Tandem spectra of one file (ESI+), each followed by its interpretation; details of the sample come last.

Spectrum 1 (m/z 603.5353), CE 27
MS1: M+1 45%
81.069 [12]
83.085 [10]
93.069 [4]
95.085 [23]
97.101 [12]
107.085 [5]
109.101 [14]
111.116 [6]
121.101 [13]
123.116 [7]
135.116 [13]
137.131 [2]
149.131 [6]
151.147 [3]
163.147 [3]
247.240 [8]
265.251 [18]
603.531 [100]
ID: Fragment formulas: 265.251 C18H33O+, 135.116 C10H15+, 121.101 C9H13+, 109.101 C8H13+, 95.085 C7H11+, 81.069 C6H9+. The ion is C39H71O4+. Likely class: Glycerolipids. Observed at 906 s.

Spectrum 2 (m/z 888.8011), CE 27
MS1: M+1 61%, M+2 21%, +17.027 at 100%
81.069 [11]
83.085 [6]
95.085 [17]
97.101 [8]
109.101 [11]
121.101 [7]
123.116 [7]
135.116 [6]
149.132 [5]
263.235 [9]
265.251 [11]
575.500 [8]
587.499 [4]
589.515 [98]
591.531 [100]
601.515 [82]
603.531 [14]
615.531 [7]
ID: Main product ions: 591.531 C38H71O4+, 589.515 C38H69O4+. Lipid: TG 53:3 (C56H102O6, [M+NH4]+). Sum composition; the individual chains are not resolved. Observed at 906 s.

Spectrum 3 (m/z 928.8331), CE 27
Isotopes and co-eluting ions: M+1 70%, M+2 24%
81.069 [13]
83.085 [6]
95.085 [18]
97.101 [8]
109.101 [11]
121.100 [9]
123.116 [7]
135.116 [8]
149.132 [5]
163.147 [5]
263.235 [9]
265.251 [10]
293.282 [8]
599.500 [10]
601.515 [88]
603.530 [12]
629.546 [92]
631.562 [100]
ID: Main product ions: 631.562 C41H75O4+, 629.546 C41H73O4+, 603.530 C39H71O4+, 601.515 C39H69O4+, 95.085 C7H11+, 81.069 C6H9+. [M+NH4]+ of TG 56:4, C59H106O6 (rule-based lipid annotation). Observed at 907 s.

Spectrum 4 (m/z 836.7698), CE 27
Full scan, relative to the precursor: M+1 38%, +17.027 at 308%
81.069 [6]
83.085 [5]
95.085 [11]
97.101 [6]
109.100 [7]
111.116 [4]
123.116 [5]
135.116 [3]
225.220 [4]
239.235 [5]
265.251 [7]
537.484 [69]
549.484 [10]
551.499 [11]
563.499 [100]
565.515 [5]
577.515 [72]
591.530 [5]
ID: Main product ions: 577.515 C37H69O4+, 563.499 C36H67O4+, 551.499 C35H67O4+, 537.484 C34H65O4+. Level 3: TG 49:1 | C52H98O6 | [M+NH4]+. Observed at 908 s.

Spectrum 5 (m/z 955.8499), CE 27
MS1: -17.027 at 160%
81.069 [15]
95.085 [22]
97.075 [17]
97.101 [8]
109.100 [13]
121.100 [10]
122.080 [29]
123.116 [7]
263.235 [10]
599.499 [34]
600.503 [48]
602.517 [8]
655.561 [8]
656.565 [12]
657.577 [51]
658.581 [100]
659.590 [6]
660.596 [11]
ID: The ion is C60H111N2O6+. This ion alone may not settle the call. Observed at 911 s.

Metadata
Sample origin: Helicoverpa armigera
Mass spectrometer: Thermo Fusion Tribrid Orbitrap
Sample: time: late response (48 h); method: positive mode; medium: artificial diet; material: whole larvae; treatment: artificial diet with rCanPI-7 protease inhibitor; chromatography: Reversed phase; ACQUITY UPLC HSS T3 (100 x 2.1mm,1.8um)
Study: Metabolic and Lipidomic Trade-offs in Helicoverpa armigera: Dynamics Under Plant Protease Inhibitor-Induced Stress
